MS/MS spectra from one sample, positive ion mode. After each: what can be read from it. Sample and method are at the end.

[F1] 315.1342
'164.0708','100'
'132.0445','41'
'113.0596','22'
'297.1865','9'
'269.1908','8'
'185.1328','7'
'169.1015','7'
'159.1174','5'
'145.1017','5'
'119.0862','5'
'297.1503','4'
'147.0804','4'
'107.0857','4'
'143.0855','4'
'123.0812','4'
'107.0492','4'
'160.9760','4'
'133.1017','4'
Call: C17H19N2O4+; most likely C17H18N2O4 as [M+H]+. No structure assigned. tR 532 s.
Chance of each structure for C17H18N2O4 [M+H]+: 0.10 COC(=O)Nc1ccc(Cc2ccc(NC(=O)OC)cc2)cc1; 0.90 other
Assigned peaks: 185.1328: C14H17+; 169.1015: C13H13+; 164.0708: C9H10NO2+; 159.1174: C12H15+; 147.0804: C10H11O+; 145.1017: C11H13+; 143.0855: C11H11+; 132.0445: C8H6NO+; 123.0812: C8H11O+; 119.0862: C9H11+; 113.0596: C6H9O2+; 107.0857: C8H11+

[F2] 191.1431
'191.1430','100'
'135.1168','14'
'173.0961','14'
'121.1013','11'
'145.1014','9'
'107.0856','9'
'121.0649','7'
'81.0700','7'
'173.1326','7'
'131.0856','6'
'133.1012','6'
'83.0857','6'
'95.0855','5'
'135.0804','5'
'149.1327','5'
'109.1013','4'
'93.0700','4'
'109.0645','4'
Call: The ion is C13H19O+. tR 562 s.
Assigned peaks: 191.1430: precursor; 173.1326: C13H17+ (H2O lost); 149.1327: C11H17+ (C2H2O lost); 145.1014: C11H13+ (C2H6O lost); 135.1168: C10H15+ (C3H4O lost); 135.0804: C9H11O+ (C4H8 lost); 133.1012: C10H13+ (C3H6O lost); 131.0856: C10H11+ (C3H8O lost); 121.1013: C9H13+ (C4H6O lost); 121.0649: C8H9O+ (C5H10 lost); 109.1013: C8H13+ (C5H6O lost); 109.0645: C7H9O+ (C6H10 lost); 107.0856: C8H11+ (C5H8O lost); 95.0855: C7H11+ (C6H8O lost); 93.0700: C7H9+ (C6H10O lost); 83.0857: C6H11+; 81.0700: C6H9+

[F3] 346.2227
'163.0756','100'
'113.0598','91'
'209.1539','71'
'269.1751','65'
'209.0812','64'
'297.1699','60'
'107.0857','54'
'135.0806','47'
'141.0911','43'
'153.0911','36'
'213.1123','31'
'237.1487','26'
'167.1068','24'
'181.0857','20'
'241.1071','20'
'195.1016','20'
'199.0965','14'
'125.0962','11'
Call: C17H32NO6+; most likely C17H28O6 as [M+NH4]+. No structure assigned. tR 620 s.
Assigned peaks: 297.1699: C16H25O5+ (CH7NO lost); 269.1751: C15H25O4+ (C2H7NO2 lost); 237.1487: C14H21O3+; 213.1123: C11H17O4+; 209.1539: C13H21O2+; 199.0965: C10H15O4+; 181.0857: C10H13O3+; 167.1068: C10H15O2+; 163.0756: C10H11O2+; 153.0911: C9H13O2+; 141.0911: C8H13O2+; 135.0806: C9H11O+; 125.0962: C8H13O+; 113.0598: C6H9O2+; 107.0857: C8H11+

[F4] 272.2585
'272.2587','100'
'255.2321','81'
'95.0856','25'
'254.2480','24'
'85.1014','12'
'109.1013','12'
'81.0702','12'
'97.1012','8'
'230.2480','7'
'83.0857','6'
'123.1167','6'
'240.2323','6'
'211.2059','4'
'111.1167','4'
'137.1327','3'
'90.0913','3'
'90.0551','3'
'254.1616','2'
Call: [M+H]+ of C16H33NO2. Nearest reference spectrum Myristoyl Ethanolamide, CCCCCCCCCCCCCC(=O)NCCO; the fit is partial, so an isomer is as likely. Chain isomers are possible. Belongs to Organic nitrogen compounds / Organonitrogen compounds. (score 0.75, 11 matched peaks). tR 632 s.
Assigned peaks: 272.2587: precursor; 255.2321: C16H31O2+ (NH3 lost); 254.2480: C16H32NO+ (H2O lost); 211.2059: C14H27O+ (C2H7NO lost); 123.1167: C9H15+; 111.1167: C8H15+; 109.1013: C8H13+; 97.1012: C7H13+; 95.0856: C7H11+; 85.1014: C6H13+; 83.0857: C6H11+; 81.0702: C6H9+

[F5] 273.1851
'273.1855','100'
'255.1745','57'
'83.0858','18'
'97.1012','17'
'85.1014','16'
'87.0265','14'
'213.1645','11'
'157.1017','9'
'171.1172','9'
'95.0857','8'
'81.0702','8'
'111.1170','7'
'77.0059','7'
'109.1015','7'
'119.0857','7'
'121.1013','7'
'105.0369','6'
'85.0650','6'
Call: The ion is C18H25O2+. tR 640 s.
Assigned peaks: 273.1855: precursor; 255.1745: C18H23O+ (H2O lost); 213.1645: C16H21+ (C2H4O2 lost); 171.1172: C13H15+; 157.1017: C12H13+; 121.1013: C9H13+; 119.0857: C9H11+; 111.1170: C8H15+; 109.1015: C8H13+; 97.1012: C7H13+; 95.0857: C7H11+; 85.1014: C6H13+; 85.0650: C5H9O+; 83.0858: C6H11+; 81.0702: C6H9+

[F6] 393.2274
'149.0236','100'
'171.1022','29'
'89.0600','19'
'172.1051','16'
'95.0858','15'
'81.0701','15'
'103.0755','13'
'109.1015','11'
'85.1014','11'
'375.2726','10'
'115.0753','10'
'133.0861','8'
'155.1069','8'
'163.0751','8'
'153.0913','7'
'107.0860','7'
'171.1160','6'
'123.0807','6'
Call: C22H33O6+; most likely C22H32O6 as [M+H]+. No structure assigned. tR 642 s.
Assigned peaks: 171.1022: C9H15O3+; 163.0751: C10H11O2+; 155.1069: C9H15O2+; 153.0913: C9H13O2+; 149.0236: C8H5O3+; 123.0807: C8H11O+; 115.0753: C6H11O2+; 109.1015: C8H13+; 107.0860: C8H11+; 103.0755: C5H11O2+; 95.0858: C7H11+; 85.1014: C6H13+; 81.0701: C6H9+

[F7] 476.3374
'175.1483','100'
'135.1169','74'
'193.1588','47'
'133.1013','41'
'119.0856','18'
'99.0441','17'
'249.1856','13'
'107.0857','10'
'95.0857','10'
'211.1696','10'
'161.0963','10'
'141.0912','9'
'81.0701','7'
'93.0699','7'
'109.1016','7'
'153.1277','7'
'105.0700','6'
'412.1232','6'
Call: Best ion formula, uncertain: C28H46NO5+. tR 670 s.
Assigned peaks: 249.1856: C16H25O2+; 211.1696: C13H23O2+; 193.1588: C13H21O+; 175.1483: C13H19+; 161.0963: C11H13O+; 153.1277: C10H17O+; 141.0912: C8H13O2+; 135.1169: C10H15+; 133.1013: C10H13+; 119.0856: C9H11+; 109.1016: C8H13+; 107.0857: C8H11+; 105.0700: C8H9+; 99.0441: C5H7O2+; 95.0857: C7H11+; 93.0699: C7H9+; 81.0701: C6H9+

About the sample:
Source given for the study: environmental samples
Mass spectrometer: Q Exactive
Setting: coral reef
Material: reef water dissolved organic matter
Project: Moorea2021 Diel PearlJam Recharge
